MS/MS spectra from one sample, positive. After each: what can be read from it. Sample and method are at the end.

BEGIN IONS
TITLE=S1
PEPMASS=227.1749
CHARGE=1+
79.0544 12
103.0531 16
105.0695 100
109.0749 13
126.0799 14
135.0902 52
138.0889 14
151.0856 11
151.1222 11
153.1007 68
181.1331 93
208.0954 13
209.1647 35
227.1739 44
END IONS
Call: Ion formula probably C12H23N2O2+. (p = 0.60). It comes off at 71 s.
Peak formulas, by exact mass: 79.0544 = C6H7+ loss of C6H16N2O2; 103.0531 = C8H7+ loss of C4H16N2O2; 105.0695 = C8H9+ loss of C4H14N2O2; 109.0749 = C6H9N2+ loss of C6H14O2; 138.0889 = C8H12NO+ loss of C4H11NO; 151.1222 = C9H15N2+ loss of C3H8O2; 153.1007 = C8H13N2O+ loss of C4H10O; 181.1331 = C10H17N2O+ loss of C2H6O; 209.1647 = C12H21N2O+ loss of H2O; 227.1739 = C12H23N2O2+ (precursor)

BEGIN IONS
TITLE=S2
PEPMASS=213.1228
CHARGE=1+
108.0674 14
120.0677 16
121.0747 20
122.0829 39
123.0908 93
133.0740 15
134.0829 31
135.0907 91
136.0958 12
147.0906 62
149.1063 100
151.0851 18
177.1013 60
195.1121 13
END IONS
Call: Ion C10H17N2O3+, likely [M+H]+ of C10H16N2O3; structure open. Class: Diazines. (p = 0.99). It comes off at 61 s.
Ranked candidates for C10H16N2O3 [M+H]+: 4-(5,6-dimethylpyrazin-2-yl)butane-1,2,3-triol, Cc1ncc(CC(O)C(O)CO)nc1C (0.13); Cc1cnc(C)c(CC(O)C(O)CO)n1 (in silico) (0.06); Cc1cnc(CC(O)C(O)CO)c(C)n1 (in silico) (0.03); none of these (0.78)
Peak formulas, by exact mass: 121.0747 = C7H9N2+ loss of C3H8O3; 123.0908 = C7H11N2+ loss of C3H6O3; 133.0740 = C8H9N2+ loss of C2H8O3; 149.1063 = C9H13N2+ loss of CH2O2 + H2O; 151.0851 = C8H11N2O+ loss of C2H6O2; 177.1013 = C10H13N2O+ loss of 2 H2O; 195.1121 = C10H15N2O2+ loss of H2O

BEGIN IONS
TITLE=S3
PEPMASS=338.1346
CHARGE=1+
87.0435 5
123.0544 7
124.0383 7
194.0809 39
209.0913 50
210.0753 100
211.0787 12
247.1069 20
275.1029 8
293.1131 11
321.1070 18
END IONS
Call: Ion formula C15H20N3O6+; adduct and structure open. Class: Carboxylic acids and derivatives. (p = 0.97). It comes off at 79 s.
Peak formulas, by exact mass: 87.0435 = C4H7O2+; 123.0544 = C6H7N2O+; 124.0383 = C6H6NO2+; 194.0809 = C10H12NO3+ loss of C5H8N2O3; 209.0913 = C10H13N2O3+ loss of C5H7NO3; 210.0753 = C10H12NO4+ loss of C5H8N2O2; 247.1069 = C13H15N2O3+ loss of C2H5NO3; 275.1029 = C14H15N2O4+ loss of CH5NO2; 293.1131 = C14H17N2O5+ loss of CH3NO; 321.1070 = C15H17N2O6+ loss of NH3

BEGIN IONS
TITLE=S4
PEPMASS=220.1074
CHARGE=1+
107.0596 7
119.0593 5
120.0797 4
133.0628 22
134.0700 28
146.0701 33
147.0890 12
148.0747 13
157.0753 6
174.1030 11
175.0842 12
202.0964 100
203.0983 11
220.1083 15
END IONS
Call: Ion C11H14N3O2+, likely [M+H]+ of C11H13N3O2; structure open. (p = 0.98). It comes off at 83 s.
Peak formulas, by exact mass: 107.0596 = C6H7N2+ loss of C5H7NO2; 119.0593 = C7H7N2+ loss of C4H7NO2; 120.0797 = C8H10N+ loss of C3H4N2O2; 134.0700 = C7H8N3+ loss of C4H6O2; 146.0701 = C8H8N3+ loss of C3H6O2; 148.0747 = C9H10NO+ loss of C2H4N2O; 157.0753 = C10H9N2+ loss of CH5NO2; 174.1030 = C10H12N3+ loss of CH2O2; 175.0842 = C10H11N2O+ loss of CH3NO; 202.0964 = C11H12N3O+ loss of H2O; 220.1083 = C11H14N3O2+ (precursor)

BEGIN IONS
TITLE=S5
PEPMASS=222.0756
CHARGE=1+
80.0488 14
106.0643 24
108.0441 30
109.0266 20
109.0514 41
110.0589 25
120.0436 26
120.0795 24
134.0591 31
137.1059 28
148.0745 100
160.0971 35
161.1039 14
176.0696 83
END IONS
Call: Ion formula C11H12NO4+; adduct and structure open. (p = 1.00). It comes off at 54 s.
Peak formulas, by exact mass: 80.0488 = C5H6N+ loss of C6H6O4; 106.0643 = C7H8N+ loss of C4H4O4; 108.0441 = C6H6NO+ loss of C5H6O3; 109.0266 = C6H5O2+ loss of C5H7NO2; 110.0589 = C6H8NO+ loss of C5H4O3; 120.0436 = C7H6NO+ loss of C4H6O3; 120.0795 = C8H10N+ loss of C3H2O4; 134.0591 = C8H8NO+ loss of C3H4O3; 148.0745 = C9H10NO+ loss of C2H2O3; 176.0696 = C10H10NO2+ loss of CH2O2

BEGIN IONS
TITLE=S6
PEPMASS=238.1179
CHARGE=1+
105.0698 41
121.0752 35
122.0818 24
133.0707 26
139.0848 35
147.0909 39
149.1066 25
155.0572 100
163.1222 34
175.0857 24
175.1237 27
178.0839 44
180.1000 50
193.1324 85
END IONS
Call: Ion formula C11H16N3O3+; adduct and structure open. Another ion of the same compound would help confirm this. (p = 0.92). It comes off at 80 s.
Peak formulas, by exact mass: 105.0698 = C8H9+ loss of C3H7N3O3; 121.0752 = C7H9N2+ loss of C4H7NO3; 122.0818 = C4H12NO3+ loss of C7H4N2; 139.0848 = C7H11N2O+ loss of C4H5NO2; 149.1066 = C9H13N2+ loss of C2H3NO3; 163.1222 = C10H15N2+ loss of CHNO3; 175.0857 = C10H11N2O+ loss of CH5NO2; 178.0839 = C10H12NO2+ loss of CH4N2O; 180.1000 = C10H14NO2+ loss of CH2N2O

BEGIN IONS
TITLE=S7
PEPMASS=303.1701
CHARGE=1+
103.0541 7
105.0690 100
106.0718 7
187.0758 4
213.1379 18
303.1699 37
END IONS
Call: Ion formula probably C17H23N2O3+. (p = 0.64). It comes off at 71 s.
Peak formulas, by exact mass: 103.0541 = C8H7+; 105.0690 = C8H9+ loss of C9H14N2O3; 187.0758 = C12H11O2+ loss of C5H12N2O; 213.1379 = C14H17N2+ loss of C3H6O3; 303.1699 = C17H23N2O3+ (precursor)

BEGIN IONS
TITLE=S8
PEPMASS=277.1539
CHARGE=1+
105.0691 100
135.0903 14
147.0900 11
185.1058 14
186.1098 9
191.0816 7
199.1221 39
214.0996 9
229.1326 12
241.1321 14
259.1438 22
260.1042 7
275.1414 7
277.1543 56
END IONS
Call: Ion formula C15H21N2O3+; adduct and structure open. (p = 0.96). It comes off at 82 s.
Peak formulas, by exact mass: 105.0691 = C8H9+ loss of C7H12N2O3; 185.1058 = C12H13N2+ loss of C3H8O3; 186.1098 = C9H16NO3+ loss of C6H5N; 191.0816 = C10H11N2O2+ loss of C5H10O; 199.1221 = C13H15N2+ loss of C2H6O3; 229.1326 = C14H17N2O+ loss of CH4O2; 241.1321 = C15H17N2O+ loss of 2 H2O; 259.1438 = C15H19N2O2+ loss of H2O; 277.1543 = C15H21N2O3+ (precursor)

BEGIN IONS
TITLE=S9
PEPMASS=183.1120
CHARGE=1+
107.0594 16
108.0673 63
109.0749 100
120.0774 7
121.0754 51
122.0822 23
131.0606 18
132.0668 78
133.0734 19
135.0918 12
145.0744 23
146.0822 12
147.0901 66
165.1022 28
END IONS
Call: Ion C9H15N2O2+, likely [M+H]+ of C9H14N2O2; structure open. Class: Diazines. (p = 0.98). It comes off at 57 s.
Peak formulas, by exact mass: 107.0594 = C6H7N2+ loss of C3H8O2; 109.0749 = C6H9N2+ loss of C3H6O2; 121.0754 = C7H9N2+ loss of C2H6O2; 131.0606 = C8H7N2+ loss of CH8O2; 165.1022 = C9H13N2O+ loss of H2O

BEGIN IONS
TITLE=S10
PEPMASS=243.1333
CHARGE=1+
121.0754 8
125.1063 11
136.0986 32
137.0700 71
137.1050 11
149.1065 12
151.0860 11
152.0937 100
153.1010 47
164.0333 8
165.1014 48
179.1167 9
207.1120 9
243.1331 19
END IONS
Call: Ion C11H19N2O4+, likely [M+H]+ of C11H18N2O4; structure open. Class: Diazines. (p = 0.99). It comes off at 64 s.
Peak formulas, by exact mass: 121.0754 = C7H9N2+ loss of C4H10O4; 125.1063 = C7H13N2+ loss of C4H6O4; 137.0700 = C7H9N2O+ loss of C4H10O3; 137.1050 = C8H13N2+ loss of C3H6O4; 149.1065 = C9H13N2+ loss of C2H6O4; 151.0860 = C8H11N2O+ loss of C3H8O3; 153.1010 = C8H13N2O+ loss of C3H6O3; 165.1014 = C9H13N2O+ loss of C2H6O3; 179.1167 = C10H15N2O+ loss of CH2O2 + H2O; 207.1120 = C11H15N2O2+ loss of 2 H2O; 243.1331 = C11H19N2O4+ (precursor)

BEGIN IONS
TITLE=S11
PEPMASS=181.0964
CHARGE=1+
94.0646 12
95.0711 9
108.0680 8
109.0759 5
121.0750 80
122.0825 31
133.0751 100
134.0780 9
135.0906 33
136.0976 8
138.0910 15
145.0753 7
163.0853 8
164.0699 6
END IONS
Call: Ion formula C9H13N2O2+; adduct and structure open. (p = 1.00). It comes off at 68 s.
Peak formulas, by exact mass: 94.0646 = C6H8N+ loss of C3H5NO2; 109.0759 = C6H9N2+ loss of C3H4O2; 121.0750 = C7H9N2+ loss of C2H4O2; 133.0751 = C8H9N2+ loss of CH4O2; 138.0910 = C8H12NO+ loss of HNCO; 145.0753 = C9H9N2+ loss of 2 H2O; 163.0853 = C9H11N2O+ loss of H2O; 164.0699 = C9H10NO2+ loss of NH3

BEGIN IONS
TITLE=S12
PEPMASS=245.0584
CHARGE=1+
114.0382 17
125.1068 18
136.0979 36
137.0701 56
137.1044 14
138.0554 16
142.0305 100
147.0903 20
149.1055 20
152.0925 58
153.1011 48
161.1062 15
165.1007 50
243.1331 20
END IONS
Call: Ion C9H13N2O4S+, likely [M+H]+ of C9H12N2O4S; structure open. Class: Carboxylic acids and derivatives. (p = 0.93). It comes off at 60 s.
Peak formulas, by exact mass: 125.1068 = C7H13N2+ loss of C2O4S; 137.0701 = C7H9N2O+ loss of C2H4O3S; 138.0554 = C7H8NO2+ loss of C2H5NO2S; 142.0305 = C6H8NOS+ loss of C3H5NO3; 149.1055 = C9H13N2+ loss of O4S; 153.1011 = C8H13N2O+ loss of CO3S; 165.1007 = C9H13N2O+ loss of SO3

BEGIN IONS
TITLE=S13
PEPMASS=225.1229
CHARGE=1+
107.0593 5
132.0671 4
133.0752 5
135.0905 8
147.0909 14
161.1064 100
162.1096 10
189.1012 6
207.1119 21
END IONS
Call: Ion C11H17N2O3+, likely [M+H]+ of C11H16N2O3; structure open. (p = 0.97). It comes off at 61 s.
Peak formulas, by exact mass: 107.0593 = C6H7N2+ loss of C5H10O3; 133.0752 = C8H9N2+ loss of C3H8O3; 161.1064 = C10H13N2+ loss of CH2O2 + H2O; 189.1012 = C11H13N2O+ loss of 2 H2O; 207.1119 = C11H15N2O2+ loss of H2O

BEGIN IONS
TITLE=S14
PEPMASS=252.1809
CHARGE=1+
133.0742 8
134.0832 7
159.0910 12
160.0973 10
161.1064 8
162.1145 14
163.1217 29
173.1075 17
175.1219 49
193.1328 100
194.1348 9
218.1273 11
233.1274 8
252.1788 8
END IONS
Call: Ion C12H22N5O+, likely [M+H]+ of C12H21N5O; structure open. (p = 0.92). It comes off at 73 s.
Peak formulas, by exact mass: 133.0742 = C8H9N2+ loss of C4H13N3O; 159.0910 = C10H11N2+ loss of C2H11N3O; 161.1064 = C10H13N2+ loss of C2H9N3O; 163.1217 = C10H15N2+ loss of C2H7N3O; 173.1075 = C11H13N2+ loss of CH9N3O; 175.1219 = C11H15N2+ loss of CH7N3O; 193.1328 = C11H17N2O+ loss of CH5N3; 252.1788 = C12H22N5O+ (precursor)

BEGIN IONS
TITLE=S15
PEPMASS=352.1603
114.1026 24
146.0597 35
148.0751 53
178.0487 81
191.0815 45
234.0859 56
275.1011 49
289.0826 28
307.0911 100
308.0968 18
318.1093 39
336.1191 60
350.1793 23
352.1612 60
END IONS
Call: No annotation. It comes off at 78 s.

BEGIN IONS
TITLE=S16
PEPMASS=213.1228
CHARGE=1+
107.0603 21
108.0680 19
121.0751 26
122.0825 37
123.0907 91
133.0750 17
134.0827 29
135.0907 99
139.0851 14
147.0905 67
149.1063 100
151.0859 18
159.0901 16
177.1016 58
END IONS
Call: Ion C10H17N2O3+, likely [M+H]+ of C10H16N2O3; structure open. Class: Diazines. (p = 0.98). It comes off at 63 s.
Ranked candidates for C10H16N2O3 [M+H]+: 4-(5,6-dimethylpyrazin-2-yl)butane-1,2,3-triol, Cc1ncc(CC(O)C(O)CO)nc1C (0.13); Cc1cnc(C)c(CC(O)C(O)CO)n1 (in silico) (0.06); Cc1cnc(CC(O)C(O)CO)c(C)n1 (in silico) (0.03); none of these (0.78)
Peak formulas, by exact mass: 107.0603 = C6H7N2+ loss of C4H10O3; 121.0751 = C7H9N2+ loss of C3H8O3; 123.0907 = C7H11N2+ loss of C3H6O3; 133.0750 = C8H9N2+ loss of C2H8O3; 139.0851 = C7H11N2O+ loss of C3H6O2; 149.1063 = C9H13N2+ loss of CH2O2 + H2O; 151.0859 = C8H11N2O+ loss of C2H6O2; 159.0901 = C10H11N2+ loss of 3 H2O; 177.1016 = C10H13N2O+ loss of 2 H2O

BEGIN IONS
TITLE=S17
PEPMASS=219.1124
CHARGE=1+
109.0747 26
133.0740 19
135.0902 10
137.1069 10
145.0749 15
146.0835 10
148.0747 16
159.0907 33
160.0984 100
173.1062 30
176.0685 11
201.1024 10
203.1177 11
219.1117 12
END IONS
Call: Ion C12H15N2O2+, likely [M+H]+ of C12H14N2O2; structure open. (p = 0.86). It comes off at 55 s.
Peak formulas, by exact mass: 109.0747 = C6H9N2+ loss of C6H6O2; 133.0740 = C8H9N2+ loss of C4H6O2; 137.1069 = C8H13N2+ loss of C4H2O2; 145.0749 = C9H9N2+ loss of C3H6O2; 148.0747 = C9H10NO+ loss of C3H5NO; 159.0907 = C10H11N2+ loss of C2H4O2; 173.1062 = C11H13N2+ loss of CH2O2; 176.0685 = C10H10NO2+ loss of C2H5N; 201.1024 = C12H13N2O+ loss of H2O; 219.1117 = C12H15N2O2+ (precursor)

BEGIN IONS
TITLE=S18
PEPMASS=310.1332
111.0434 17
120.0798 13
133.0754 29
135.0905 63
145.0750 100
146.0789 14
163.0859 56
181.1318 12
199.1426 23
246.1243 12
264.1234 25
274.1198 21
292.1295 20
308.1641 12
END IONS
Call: No confident match or formula. It comes off at 59 s.

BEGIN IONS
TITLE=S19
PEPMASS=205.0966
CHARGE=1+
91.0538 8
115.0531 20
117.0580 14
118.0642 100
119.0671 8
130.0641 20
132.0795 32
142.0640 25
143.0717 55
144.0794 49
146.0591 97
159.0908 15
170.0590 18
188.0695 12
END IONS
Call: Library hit: Tryptophan; C11H12N2O2; [M+H]+; NC(Cc1c[nH]c2ccccc12)C(=O)O. Isomers are not excluded. It comes off at 56 s.
Peak formulas, by exact mass: 91.0538 = C7H7+ loss of C4H6N2O2; 115.0531 = C9H7+ loss of C2H6N2O2; 118.0642 = C8H8N+ (*c1c[nH]c2ccccc12); 130.0641 = C9H8N+ indolylmethyl (quinolinium); 132.0795 = C9H10N+ (*Cc1c[nH]c2ccccc12); 142.0640 = C10H8N+ loss of CH5NO2; 144.0794 = C10H10N+ loss of CH3NO2; 146.0591 = C9H8NO+ loss of C2H5NO; 159.0908 = C10H11N2+ tryptophan immonium; 170.0590 = C11H8NO+ loss of H2O + NH3; 188.0695 = C11H10NO2+ loss of NH3

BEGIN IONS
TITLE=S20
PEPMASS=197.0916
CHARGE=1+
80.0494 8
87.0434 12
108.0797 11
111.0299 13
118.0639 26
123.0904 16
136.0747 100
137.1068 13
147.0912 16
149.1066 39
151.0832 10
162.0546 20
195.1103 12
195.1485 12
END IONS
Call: Ion C9H13N2O3+, likely [M+H]+ of C9H12N2O3; structure open. (p = 0.88). It comes off at 59 s.
Peak formulas, by exact mass: 80.0494 = C5H6N+ loss of C4H7NO3; 87.0434 = C4H7O2+ loss of C5H6N2O; 108.0797 = C7H10N+ loss of C2H3NO3; 118.0639 = C8H8N+ loss of CH5NO3; 123.0904 = C7H11N2+ loss of C2H2O3; 136.0747 = C8H10NO+ loss of CH3NO2; 162.0546 = C9H8NO2+ loss of H2O + NH3

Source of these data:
Sample origin: Solanum tuberosum
Instrument: maXis
Study design: Metabolite profiling of potato samples, probably covering several varieties or preparations with three replicates each. The runs include blanks and standard mixes.
Preparation in this study: C18 reversed-phase UHPLC on a Bruker maXis Impact, positive polarity, LC-MS and LC-MS/MS.
Method: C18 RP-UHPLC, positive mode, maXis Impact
Project: Food potato 2018
Repository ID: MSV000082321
